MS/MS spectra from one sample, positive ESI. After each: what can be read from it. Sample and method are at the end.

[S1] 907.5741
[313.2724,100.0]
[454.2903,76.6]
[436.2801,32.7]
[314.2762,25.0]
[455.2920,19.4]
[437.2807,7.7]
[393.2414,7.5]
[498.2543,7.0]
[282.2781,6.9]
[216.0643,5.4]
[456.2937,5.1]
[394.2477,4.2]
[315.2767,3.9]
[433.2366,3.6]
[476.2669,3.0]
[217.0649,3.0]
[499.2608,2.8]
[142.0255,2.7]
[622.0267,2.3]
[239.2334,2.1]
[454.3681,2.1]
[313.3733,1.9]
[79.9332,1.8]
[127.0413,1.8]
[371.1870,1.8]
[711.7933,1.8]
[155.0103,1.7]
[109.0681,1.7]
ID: Ion formula C42H89N2O14P2+; adduct and structure open. Class: Glycerophospholipids. Estimated probability 1.00. Eluted at 389 s.
Peak formulas, by exact mass: 313.2724 = C19H37O3+; 282.2781 = C18H36NO+

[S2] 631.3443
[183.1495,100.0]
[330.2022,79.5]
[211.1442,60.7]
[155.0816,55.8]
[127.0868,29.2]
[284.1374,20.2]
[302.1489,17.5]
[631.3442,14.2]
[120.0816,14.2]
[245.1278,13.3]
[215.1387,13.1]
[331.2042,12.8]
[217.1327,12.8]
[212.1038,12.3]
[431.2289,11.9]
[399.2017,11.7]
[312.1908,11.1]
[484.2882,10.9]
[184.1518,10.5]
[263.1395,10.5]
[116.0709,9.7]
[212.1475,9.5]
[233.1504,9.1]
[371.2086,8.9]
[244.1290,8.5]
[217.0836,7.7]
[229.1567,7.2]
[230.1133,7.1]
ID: C31H47N6O8+; most likely C31H46N6O8 as [M+H]+. No structure assigned. Estimated probability 0.94. Eluted at 210 s.
Peak formulas, by exact mass: 631.3442 = precursor; 263.1395 = C14H19N2O3+; 245.1278 = C14H17N2O2+; 244.1290 = C10H18N3O4+; 230.1133 = C9H16N3O4+; 217.1327 = C13H17N2O+; 215.1387 = C10H19N2O3+; 212.1038 = C9H14N3O3+; 211.1442 = C11H19N2O2+; 183.1495 = C10H19N2O+; 155.0816 = C7H11N2O2+; 127.0868 = C6H11N2O+; 120.0816 = C8H10N+; 116.0709 = C5H10NO2+

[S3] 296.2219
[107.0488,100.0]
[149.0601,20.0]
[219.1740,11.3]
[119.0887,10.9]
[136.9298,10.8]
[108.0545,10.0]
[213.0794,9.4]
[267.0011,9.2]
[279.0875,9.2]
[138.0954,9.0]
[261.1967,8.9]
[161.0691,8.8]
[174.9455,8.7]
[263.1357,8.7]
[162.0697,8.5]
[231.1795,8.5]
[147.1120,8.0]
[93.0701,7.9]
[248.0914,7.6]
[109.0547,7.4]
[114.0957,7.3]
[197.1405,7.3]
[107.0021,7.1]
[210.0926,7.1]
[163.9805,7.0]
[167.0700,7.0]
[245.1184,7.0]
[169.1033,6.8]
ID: Ion formula C17H30NO3+; adduct and structure open. Estimated probability 0.90. Eluted at 375 s.
Peak formulas, by exact mass: 219.1740 = C15H23O+ (loss of C2H7NO2); 167.0700 = C9H11O3+ (loss of C8H19N); 149.0601 = C9H9O2+ (loss of C8H21NO); 107.0488 = C7H7O+ (loss of C10H23NO2); 93.0701 = C7H9+

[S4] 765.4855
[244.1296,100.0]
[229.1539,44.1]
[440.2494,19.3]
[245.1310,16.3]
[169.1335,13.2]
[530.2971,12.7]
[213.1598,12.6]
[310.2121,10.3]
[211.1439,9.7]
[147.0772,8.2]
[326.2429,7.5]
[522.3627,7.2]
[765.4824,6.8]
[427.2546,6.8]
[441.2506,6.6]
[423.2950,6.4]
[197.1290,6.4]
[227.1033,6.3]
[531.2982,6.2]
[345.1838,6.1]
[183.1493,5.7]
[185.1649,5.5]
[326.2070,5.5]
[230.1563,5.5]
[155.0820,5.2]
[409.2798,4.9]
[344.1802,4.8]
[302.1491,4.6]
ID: C37H65N8O9+; most likely C37H64N8O9 as [M+H]+. No structure assigned. Estimated probability 0.95. Eluted at 220 s.
Peak formulas, by exact mass: 765.4824 = precursor; 213.1598 = C11H21N2O2+; 197.1290 = C10H17N2O2+; 185.1649 = C10H21N2O+; 183.1493 = C10H19N2O+; 169.1335 = C9H17N2O+; 155.0820 = C7H11N2O2+; 147.0772 = C5H11N2O3+

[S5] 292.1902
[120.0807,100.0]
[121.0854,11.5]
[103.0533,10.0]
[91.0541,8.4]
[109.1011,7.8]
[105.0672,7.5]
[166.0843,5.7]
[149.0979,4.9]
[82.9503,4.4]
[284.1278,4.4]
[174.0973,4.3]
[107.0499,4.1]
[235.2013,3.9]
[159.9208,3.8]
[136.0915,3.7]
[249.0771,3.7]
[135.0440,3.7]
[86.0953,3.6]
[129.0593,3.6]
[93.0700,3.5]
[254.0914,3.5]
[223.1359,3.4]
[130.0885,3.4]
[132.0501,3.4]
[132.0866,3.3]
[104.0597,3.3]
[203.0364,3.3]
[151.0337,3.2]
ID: C17H26NO3+; most likely C17H25NO3 as [M+H]+. No structure assigned. Estimated probability 0.96. Eluted at 343 s.
Candidates for C17H25NO3 [M+H]+, with the chance of each: Phe-C8:0, CCCCCCCC(=O)NC(Cc1ccccc1)C(=O)O: 0.22; something else: 0.78
Peak formulas, by exact mass: 149.0979 = C10H13O+ (loss of C7H13NO2); 120.0807 = C8H10N+ (loss of C9H16O3); 109.1011 = C8H13+ (loss of C9H13NO3); 107.0499 = C7H7O+ (loss of C10H19NO2); 103.0533 = C8H7+ (loss of C9H19NO3); 91.0541 = C7H7+

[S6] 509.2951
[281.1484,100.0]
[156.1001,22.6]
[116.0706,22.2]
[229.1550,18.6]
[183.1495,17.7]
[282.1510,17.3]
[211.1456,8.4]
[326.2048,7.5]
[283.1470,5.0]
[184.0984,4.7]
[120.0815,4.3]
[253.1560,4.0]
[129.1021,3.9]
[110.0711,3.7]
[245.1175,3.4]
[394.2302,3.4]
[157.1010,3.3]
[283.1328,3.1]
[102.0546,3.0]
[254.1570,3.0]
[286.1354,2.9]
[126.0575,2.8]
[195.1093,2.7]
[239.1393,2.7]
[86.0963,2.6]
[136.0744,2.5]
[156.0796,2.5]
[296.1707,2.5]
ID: C25H41N4O7+; most likely C25H40N4O7 as [M+H]+. No structure assigned. Estimated probability 0.90. Eluted at 276 s.
Peak formulas, by exact mass: 283.1470 = C10H23N2O7+; 229.1550 = C11H21N2O3+; 211.1456 = C11H19N2O2+; 184.0984 = C9H14NO3+; 183.1495 = C10H19N2O+; 120.0815 = C8H10N+; 116.0706 = C5H10NO2+

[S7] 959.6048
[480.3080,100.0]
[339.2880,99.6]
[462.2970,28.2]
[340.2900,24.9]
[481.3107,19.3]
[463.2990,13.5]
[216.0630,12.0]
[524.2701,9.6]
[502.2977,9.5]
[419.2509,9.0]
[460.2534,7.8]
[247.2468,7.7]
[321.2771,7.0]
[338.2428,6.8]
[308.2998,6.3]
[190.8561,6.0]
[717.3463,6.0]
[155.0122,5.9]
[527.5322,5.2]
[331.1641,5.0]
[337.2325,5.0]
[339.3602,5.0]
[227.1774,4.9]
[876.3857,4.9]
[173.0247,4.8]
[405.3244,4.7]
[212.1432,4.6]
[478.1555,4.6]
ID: Ion formula C46H93N2O14P2+; adduct and structure open. Estimated probability 0.97. Eluted at 399 s.
Peak formulas, by exact mass: 339.3602 = C23H47O+; 339.2880 = C21H39O3+; 338.2428 = C16H37NO4P+; 216.0630 = C5H15NO6P+

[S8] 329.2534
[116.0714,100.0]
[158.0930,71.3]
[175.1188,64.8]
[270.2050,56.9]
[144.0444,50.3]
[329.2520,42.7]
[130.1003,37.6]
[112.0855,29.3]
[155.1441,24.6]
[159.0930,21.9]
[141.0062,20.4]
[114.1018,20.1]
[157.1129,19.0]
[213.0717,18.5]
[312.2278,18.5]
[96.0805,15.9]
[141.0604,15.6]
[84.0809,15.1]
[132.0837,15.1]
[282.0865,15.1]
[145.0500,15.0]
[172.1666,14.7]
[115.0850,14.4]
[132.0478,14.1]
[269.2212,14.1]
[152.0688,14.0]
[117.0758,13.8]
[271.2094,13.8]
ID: C16H33N4O3+; most likely C16H32N4O3 as [M+H]+. No structure assigned. Estimated probability 0.82. Eluted at 272 s.
Candidates for C16H32N4O3 [M+H]+, with the chance of each: C10:0 N-Acyl Arginine, CCCCCCCCCC(=O)NC(CCCNC(=N)N)C(=O)O (in silico): 0.11; something else: 0.89
Peak formulas, by exact mass: 329.2520 = precursor; 312.2278 = C16H30N3O3+ (loss of NH3); 270.2050 = C15H28NO3+ (loss of CH5N3); 269.2212 = C15H29N2O2+ (loss of CH4N2O); 175.1188 = C6H15N4O2+ (loss of C10H18O); 159.0930 = C10H11N2+ (loss of C6H22N2O3); 158.0930 = C6H12N3O2+ (loss of C10H21NO); 155.1441 = C10H19O+ (loss of C6H14N4O2); 144.0444 = C9H6NO+ (loss of C7H27N3O2); 116.0714 = C5H10NO2+; 115.0850 = C5H11N2O+; 114.1018 = C5H12N3+; 112.0855 = C5H10N3+; 96.0805 = C6H10N+; 84.0809 = C5H10N+

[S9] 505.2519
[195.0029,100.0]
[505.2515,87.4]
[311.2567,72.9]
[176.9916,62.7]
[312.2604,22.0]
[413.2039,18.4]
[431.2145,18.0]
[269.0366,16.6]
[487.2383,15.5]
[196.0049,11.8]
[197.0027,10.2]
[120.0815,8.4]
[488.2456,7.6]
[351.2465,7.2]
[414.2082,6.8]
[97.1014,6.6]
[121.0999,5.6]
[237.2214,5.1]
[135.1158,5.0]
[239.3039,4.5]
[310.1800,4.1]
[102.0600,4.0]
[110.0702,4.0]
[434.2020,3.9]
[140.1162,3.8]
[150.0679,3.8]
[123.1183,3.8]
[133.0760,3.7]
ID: [M+Na]+ of LPG 16:1, C22H43O9P. Estimated probability 0.93. Eluted at 372 s.
Peak formulas, by exact mass: 505.2515 = precursor; 487.2383 = C22H41NaO8P+ (loss of H2O); 413.2039 = C19H35NaO6P+ (loss of C3H8O3); 195.0029 = C3H9NaO6P+; 176.9916 = C3H7NaO5P+; 97.1014 = C7H13+

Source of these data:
Source given for the study: environmental samples
Mass spectrometer: maXis
Preparation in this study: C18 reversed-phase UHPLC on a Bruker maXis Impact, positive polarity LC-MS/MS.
Material: bacterial isolate
Setting: cave
Dataset: Cave Bacteria Metabolic Profiling
